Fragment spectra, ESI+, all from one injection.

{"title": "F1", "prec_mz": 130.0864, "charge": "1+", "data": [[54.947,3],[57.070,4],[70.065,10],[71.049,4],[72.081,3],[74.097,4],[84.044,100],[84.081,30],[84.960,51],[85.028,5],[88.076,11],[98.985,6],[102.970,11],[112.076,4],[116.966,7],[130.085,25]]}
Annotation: The ion is C6H12NO2+. Eluted at 0.7 min.
Peak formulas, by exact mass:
  m/z 130.085 C6H12NO2+ (precursor)
  m/z 112.076 C6H10NO+ loss of H2O
  m/z 88.076 C4H10NO+ loss of C2H2O
  m/z 85.028 C4H5O2+ loss of C2H7N
  m/z 84.081 C5H10N+ loss of CH2O2
  m/z 84.044 C4H6NO+ loss of C2H6O
  m/z 70.065 C4H8N+ loss of C2H4O2

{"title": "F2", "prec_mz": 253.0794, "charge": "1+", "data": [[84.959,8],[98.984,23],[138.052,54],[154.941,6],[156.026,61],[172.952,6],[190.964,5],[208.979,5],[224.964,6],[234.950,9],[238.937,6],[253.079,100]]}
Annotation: C9H14N2NaO5+; most likely C9H14N2O5 as [M+Na]+. No structure assigned. Class: Carboxylic acids and derivatives. Eluted at 1.1 min.
Peak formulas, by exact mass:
  m/z 253.079 C9H14N2NaO5+ (precursor)
  m/z 156.026 C4H7NNaO4+ loss of C5H7NO
  m/z 138.052 C5H9NNaO2+
Candidates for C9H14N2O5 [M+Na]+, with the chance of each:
  Aspartyl-proline, NC(CC(=O)O)C(=O)N1CCCC1C(=O)O (24%)
  H-Pro-Asp-OH, O=C(O)CC(NC(=O)C1CCCN1)C(=O)O (4%)
  not listed (72%)

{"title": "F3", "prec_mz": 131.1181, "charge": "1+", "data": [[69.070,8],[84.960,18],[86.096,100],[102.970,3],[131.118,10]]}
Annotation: The ion is C6H15N2O+. Class: Carboxylic acids and derivatives. May be an in-source fragment. Eluted at 1.8 min.
Peak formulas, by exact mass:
  m/z 131.118 C6H15N2O+ (precursor)
  m/z 86.096 C5H12N+ loss of CH3NO
  m/z 69.070 C5H9+ loss of CH6N2O

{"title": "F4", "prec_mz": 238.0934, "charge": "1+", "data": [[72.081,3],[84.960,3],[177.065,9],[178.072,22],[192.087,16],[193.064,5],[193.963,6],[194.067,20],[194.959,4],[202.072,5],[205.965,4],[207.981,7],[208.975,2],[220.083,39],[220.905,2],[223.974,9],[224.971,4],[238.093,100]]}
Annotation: C9H12N5O3+; most likely C9H11N5O3 as [M+H]+. No structure assigned. Class: Pteridines and derivatives. Eluted at 2.1 min.
Peak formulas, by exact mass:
  m/z 238.093 C9H12N5O3+ (precursor)
  m/z 220.083 C9H10N5O2+ loss of H2O
  m/z 202.072 C9H8N5O+ loss of 2 H2O
  m/z 194.067 C7H8N5O2+ loss of C2H4O
  m/z 192.087 C8H10N5O+ loss of CH2O2
  m/z 178.072 C7H8N5O+ loss of C2H4O2
Candidates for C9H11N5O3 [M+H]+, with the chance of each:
  7-[(1R,2S)-1,2-dihydroxypropyl]-2-imino-4aH-pteridin-4-one, CC(O)C(O)C1=NC2=NC(=N)NC(=O)C2N=C1 (21%)
  Biopterin, CC(O)C(O)c1cnc2[nH]c(=N)nc(O)c2n1 (21%)
  not listed (58%)

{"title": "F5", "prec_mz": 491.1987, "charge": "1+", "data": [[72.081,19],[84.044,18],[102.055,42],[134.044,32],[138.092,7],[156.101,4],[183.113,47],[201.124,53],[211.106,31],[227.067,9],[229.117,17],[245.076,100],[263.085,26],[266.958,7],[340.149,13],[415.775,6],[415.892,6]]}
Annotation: C19H31N4O11+; most likely C19H30N4O11 as [M+H]+. No structure assigned. Class: Polypeptides. Eluted at 2.9 min.
Peak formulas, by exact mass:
  m/z 245.076 C9H13N2O6+
  m/z 229.117 C10H17N2O4+
  m/z 227.067 C9H11N2O5+
  m/z 201.124 C9H17N2O3+
  m/z 183.113 C9H15N2O2+
  m/z 156.101 C8H14NO2+
  m/z 138.092 C8H12NO+
  m/z 134.044 C4H8NO4+
  m/z 102.055 C4H8NO2+
  m/z 84.044 C4H6NO+
  m/z 72.081 C4H10N+
Candidates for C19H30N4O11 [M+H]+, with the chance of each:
  CC(C)C(NC(=O)C(N)CCC(=O)O)C(=O)NC(CCC(=O)O)C(=O)NC(CC(=O)O)C(=O)O (in silico) (18%)
  not listed (82%)

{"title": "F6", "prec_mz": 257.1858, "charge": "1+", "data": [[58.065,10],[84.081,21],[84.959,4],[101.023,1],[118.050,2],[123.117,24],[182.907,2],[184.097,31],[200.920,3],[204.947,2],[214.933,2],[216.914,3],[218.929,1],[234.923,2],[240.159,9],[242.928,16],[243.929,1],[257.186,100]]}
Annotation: C13H25N2O3+; most likely C13H24N2O3 as [M+H]+. No structure assigned. Eluted at 3.4 min.
Peak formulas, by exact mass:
  m/z 257.186 C13H25N2O3+ (precursor)
  m/z 240.159 C13H22NO3+ loss of NH3
  m/z 184.097 C9H14NO3+ loss of C4H11N
  m/z 123.117 C9H15+
  m/z 118.050 C4H8NO3+
  m/z 101.023 C4H5O3+
  m/z 84.081 C5H10N+
  m/z 58.065 C3H8N+
Candidates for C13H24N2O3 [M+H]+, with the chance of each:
  CC1(C)CC(NC(=O)CCC(=O)O)CC(C)(C)N1 (49%)
  not listed (51%)

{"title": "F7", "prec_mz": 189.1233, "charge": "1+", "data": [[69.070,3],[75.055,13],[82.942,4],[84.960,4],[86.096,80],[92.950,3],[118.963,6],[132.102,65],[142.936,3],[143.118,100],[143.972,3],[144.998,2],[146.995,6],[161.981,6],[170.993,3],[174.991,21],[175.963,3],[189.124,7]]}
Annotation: [M+H]+ of Gly-Leu (C8H16N2O3); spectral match. CC(C)CC(NC(=O)CN)C(=O)O The spectrum does not separate it from Gly-Ile (CCC(C)C(N=C(O)CN)C(=O)O). (Organic acids and derivatives > Carboxylic acids and derivatives). Eluted at 3.6 min.
Peak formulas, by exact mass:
  m/z 189.124 C8H17N2O3+ (precursor)
  m/z 143.118 C7H15N2O+ loss of CH2O2
  m/z 132.102 C6H14NO2+ loss of C2H3NO
  m/z 86.096 C5H12N+

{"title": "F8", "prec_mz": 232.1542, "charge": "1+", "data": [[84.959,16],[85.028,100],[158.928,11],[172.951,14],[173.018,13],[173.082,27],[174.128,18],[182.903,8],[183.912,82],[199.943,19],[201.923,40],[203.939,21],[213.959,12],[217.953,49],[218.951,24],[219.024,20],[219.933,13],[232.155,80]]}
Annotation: Level 3: CAR 4:0 | C11H21NO4 | [M+H]+. The spectrum gives chain length, not branching or attachment site. Eluted at 3.8 min.
Peak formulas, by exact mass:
  m/z 232.155 C11H22NO4+ (precursor)
  m/z 173.082 C8H13O4+ loss of C3H9N
  m/z 85.028 C4H5O2+

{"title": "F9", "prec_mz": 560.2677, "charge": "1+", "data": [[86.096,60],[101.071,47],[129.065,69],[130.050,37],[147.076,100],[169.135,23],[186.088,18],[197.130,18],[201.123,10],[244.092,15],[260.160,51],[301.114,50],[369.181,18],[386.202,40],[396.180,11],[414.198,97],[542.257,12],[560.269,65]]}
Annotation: C22H38N7O10+; most likely C22H37N7O10 as [M+H]+. No structure assigned. Eluted at 4.3 min.
Peak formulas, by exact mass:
  m/z 560.269 C22H38N7O10+ (precursor)
  m/z 542.257 C22H36N7O9+ loss of H2O
  m/z 414.198 C17H28N5O7+
  m/z 386.202 C15H32NO10+
  m/z 301.114 C11H17N4O6+
  m/z 260.160 C11H22N3O4+
  m/z 244.092 C9H14N3O5+
  m/z 201.123 C9H17N2O3+
  m/z 186.088 C7H12N3O3+
  m/z 147.076 C5H11N2O3+
  m/z 130.050 C5H8NO3+
  m/z 129.065 C5H9N2O2+
  m/z 101.071 C4H9N2O+
  m/z 86.096 C5H12N+

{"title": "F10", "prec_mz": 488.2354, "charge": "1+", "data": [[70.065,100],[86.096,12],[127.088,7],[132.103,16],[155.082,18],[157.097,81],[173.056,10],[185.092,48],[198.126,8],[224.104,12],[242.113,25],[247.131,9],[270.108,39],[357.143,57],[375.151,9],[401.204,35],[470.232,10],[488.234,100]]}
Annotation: C20H34N5O9+; most likely C20H33N5O9 as [M+H]+. No structure assigned. Class: Polypeptides. Eluted at 5.5 min.
Peak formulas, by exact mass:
  m/z 488.234 C20H34N5O9+ (precursor)
  m/z 401.204 C17H29N4O7+ loss of C3H5NO2
  m/z 375.151 C14H23N4O8+
  m/z 357.143 C17H19N5O4+•
  m/z 270.108 C11H16N3O5+
  m/z 242.113 C10H16N3O4+
  m/z 224.104 C12H16O4+•
  m/z 185.092 C8H13N2O3+
  m/z 173.056 C6H9N2O4+
  m/z 157.097 C7H13N2O2+
  m/z 155.082 C7H11N2O2+
  m/z 132.103 C6H14NO2+
  m/z 86.096 C5H12N+
  m/z 70.065 C4H8N+

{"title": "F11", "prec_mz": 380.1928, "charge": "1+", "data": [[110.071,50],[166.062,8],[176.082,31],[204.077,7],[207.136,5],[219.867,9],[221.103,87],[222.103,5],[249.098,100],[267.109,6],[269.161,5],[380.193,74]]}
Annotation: The ion is C17H26N5O5+. Class: Polypeptides. Eluted at 5.6 min.
Peak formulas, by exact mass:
  m/z 380.193 C17H26N5O5+ (precursor)
  m/z 269.161 C12H21N4O3+
  m/z 267.109 C11H15N4O4+
  m/z 249.098 C11H13N4O3+
  m/z 222.103 C14H12N3+
  m/z 221.103 C10H13N4O2+
  m/z 204.077 C10H10N3O2+
  m/z 176.082 C9H10N3O+
  m/z 110.071 C5H8N3+

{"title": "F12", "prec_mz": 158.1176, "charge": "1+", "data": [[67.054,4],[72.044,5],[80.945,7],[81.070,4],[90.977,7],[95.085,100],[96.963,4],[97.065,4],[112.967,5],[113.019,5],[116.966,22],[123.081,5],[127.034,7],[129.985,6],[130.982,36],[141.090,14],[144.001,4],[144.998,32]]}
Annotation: C8H16NO2+; most likely C8H12O2 as [M+NH4]+. No structure assigned. Eluted at 5.8 min.
Peak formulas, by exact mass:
  m/z 141.090 C8H13O2+ loss of NH3
  m/z 123.081 C8H11O+ loss of H2O + NH3
  m/z 97.065 C6H9O+ loss of C2H7NO
  m/z 95.085 C7H11+ loss of CH5NO2
  m/z 81.070 C6H9+ loss of C2H7NO2
  m/z 67.054 C5H7+ loss of C3H9NO2

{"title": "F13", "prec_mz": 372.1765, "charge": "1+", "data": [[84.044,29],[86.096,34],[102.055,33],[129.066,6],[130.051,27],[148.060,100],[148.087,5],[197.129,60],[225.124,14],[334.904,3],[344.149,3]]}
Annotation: C16H26N3O7+; most likely C16H25N3O7 as [M+H]+. No structure assigned. Class: Polypeptides. Eluted at 5.9 min.
Peak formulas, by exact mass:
  m/z 225.124 C11H17N2O3+
  m/z 197.129 C10H17N2O2+
  m/z 148.087 C8H10N3+
  m/z 148.060 C5H10NO4+
  m/z 130.051 C5H8NO3+
  m/z 129.066 C5H9N2O2+
  m/z 102.055 C4H8NO2+
  m/z 86.096 C5H12N+
  m/z 84.044 C4H6NO+
Candidates, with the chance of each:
  CC(C)CC(NC(=O)C1CCC(=O)N1)C(=O)NC(CCC(=O)O)C(=O)O as [M+H]+ (in silico) (15%)
  Glu-Leu-Glu, CC(C)CC(NC(=O)C(N)CCC(=O)O)C(=O)NC(CCC(=O)O)C(=O)O as [M+H-H2O]+ (10%)
  not listed (75%)

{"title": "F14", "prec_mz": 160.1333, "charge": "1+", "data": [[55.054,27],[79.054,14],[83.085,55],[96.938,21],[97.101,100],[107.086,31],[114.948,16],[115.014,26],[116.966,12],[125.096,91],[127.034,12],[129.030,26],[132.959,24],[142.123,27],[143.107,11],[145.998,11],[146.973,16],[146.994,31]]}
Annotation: The ion is C8H18NO2+. Eluted at 6.0 min.
Peak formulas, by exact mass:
  m/z 143.107 C8H15O2+ loss of NH3
  m/z 142.123 C8H16NO+ loss of H2O
  m/z 125.096 C8H13O+ loss of H2O + NH3
  m/z 107.086 C8H11+ loss of 2 H2O + NH3
  m/z 97.101 C7H13+ loss of CH5NO2
  m/z 83.085 C6H11+ loss of C2H7NO2
  m/z 79.054 C6H7+ loss of C2H11NO2
  m/z 55.054 C4H7+

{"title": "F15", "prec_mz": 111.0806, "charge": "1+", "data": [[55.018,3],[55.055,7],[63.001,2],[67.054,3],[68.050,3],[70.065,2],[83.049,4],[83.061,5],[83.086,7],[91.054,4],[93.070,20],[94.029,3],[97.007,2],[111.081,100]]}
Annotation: The ion is best explained as C7H11O+. Eluted at 6.2 min.
Peak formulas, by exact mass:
  m/z 111.081 C7H11O+ (precursor)
  m/z 93.070 C7H9+ loss of H2O
  m/z 83.086 C6H11+ loss of CO
  m/z 83.049 C5H7O+ loss of C2H4
  m/z 67.054 C5H7+ loss of C2H4O
  m/z 55.055 C4H7+ loss of C3H4O
  m/z 55.018 C3H3O+ loss of C4H8

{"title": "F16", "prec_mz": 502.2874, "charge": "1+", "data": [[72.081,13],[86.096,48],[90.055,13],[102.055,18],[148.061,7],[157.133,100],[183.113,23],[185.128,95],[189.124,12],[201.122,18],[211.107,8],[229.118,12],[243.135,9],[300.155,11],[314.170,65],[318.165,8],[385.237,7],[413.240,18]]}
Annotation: C22H40N5O8+; most likely C22H39N5O8 as [M+H]+. No structure assigned. Eluted at 6.5 min.
Peak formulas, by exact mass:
  m/z 413.240 C19H33N4O6+ loss of C3H7NO2
  m/z 318.165 C13H24N3O6+
  m/z 314.170 C14H24N3O5+
  m/z 300.155 C13H22N3O5+
  m/z 229.118 C10H17N2O4+
  m/z 211.107 C10H15N2O3+
  m/z 189.124 C8H17N2O3+
  m/z 185.128 C9H17N2O2+
  m/z 183.113 C9H15N2O2+
  m/z 157.133 C8H17N2O+
  m/z 102.055 C4H8NO2+
  m/z 90.055 C3H8NO2+
  m/z 86.096 C5H12N+
  m/z 72.081 C4H10N+

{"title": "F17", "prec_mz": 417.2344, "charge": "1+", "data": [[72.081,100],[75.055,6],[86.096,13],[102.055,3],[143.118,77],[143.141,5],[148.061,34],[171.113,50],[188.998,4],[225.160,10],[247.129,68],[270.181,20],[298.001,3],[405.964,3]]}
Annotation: C18H33N4O7+; most likely C18H32N4O7 as [M+H]+. No structure assigned. Class: Polypeptides. Eluted at 6.6 min.
Peak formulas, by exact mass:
  m/z 270.181 C13H24N3O3+
  m/z 247.129 C10H19N2O5+
  m/z 225.160 C12H21N2O2+
  m/z 171.113 C8H15N2O2+
  m/z 148.061 C5H10NO4+
  m/z 143.118 C7H15N2O+
  m/z 86.096 C5H12N+
  m/z 75.055 C2H7N2O+
  m/z 72.081 C4H10N+
Candidates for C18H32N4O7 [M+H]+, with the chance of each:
  CC(C)CC(NC(=O)CN)C(=O)NC(C(=O)NC(CCC(=O)O)C(=O)O)C(C)C (in silico) (10%)
  CCC(C)C(NC(=O)CN)C(=O)NC(C(=O)NC(CCC(=O)O)C(=O)O)C(C)C (in silico) (3%)
  not listed (87%)

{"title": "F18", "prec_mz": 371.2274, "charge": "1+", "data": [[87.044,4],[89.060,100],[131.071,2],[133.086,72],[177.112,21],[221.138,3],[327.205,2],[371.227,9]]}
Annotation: [M+H]+ of C16H34O9: Octaethylene glycol, OCCOCCOCCOCCOCCOCCOCCOCCO. Class: Organooxygen compounds. Eluted at 6.9 min.
Peak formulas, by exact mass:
  m/z 371.227 C16H35O9+ (precursor)
  m/z 177.112 C8H17O4+
  m/z 133.086 C6H13O3+
  m/z 89.060 C4H9O2+
Candidates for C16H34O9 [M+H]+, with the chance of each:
  Octaethylene glycol, OCCOCCOCCOCCOCCOCCOCCOCCO (92%)
  not listed (8%)

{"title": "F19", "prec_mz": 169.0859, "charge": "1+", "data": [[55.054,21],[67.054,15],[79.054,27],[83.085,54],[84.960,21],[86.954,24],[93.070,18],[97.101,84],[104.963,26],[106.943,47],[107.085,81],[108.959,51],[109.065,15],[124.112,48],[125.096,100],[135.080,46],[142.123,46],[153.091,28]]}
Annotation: The ion is C9H13O3+. Eluted at 7.1 min.
Peak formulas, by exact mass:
  m/z 125.096 C8H13O+ loss of CO2
  m/z 109.065 C7H9O+ loss of C2H4O2
  m/z 107.085 C8H11+ loss of CH2O3
  m/z 97.101 C7H13+ loss of C2O3
  m/z 93.070 C7H9+ loss of C2H4O3
  m/z 83.085 C6H11+ loss of C3H2O3
  m/z 79.054 C6H7+ loss of C3H6O3
  m/z 67.054 C5H7+
  m/z 55.054 C4H7+

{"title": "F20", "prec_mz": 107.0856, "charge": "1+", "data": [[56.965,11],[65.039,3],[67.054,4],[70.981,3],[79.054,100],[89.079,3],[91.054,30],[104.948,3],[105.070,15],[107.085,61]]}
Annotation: The ion is C8H11+. Eluted at 7.2 min.
Peak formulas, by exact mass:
  m/z 107.085 C8H11+ (precursor)
  m/z 91.054 C7H7+ loss of CH4
  m/z 79.054 C6H7+ loss of C2H4
  m/z 67.054 C5H7+ loss of C3H4

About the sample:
Organism or sample type: Mus musculus
Instrument: Q Exactive HF
Material: pancreatic islets
Dataset: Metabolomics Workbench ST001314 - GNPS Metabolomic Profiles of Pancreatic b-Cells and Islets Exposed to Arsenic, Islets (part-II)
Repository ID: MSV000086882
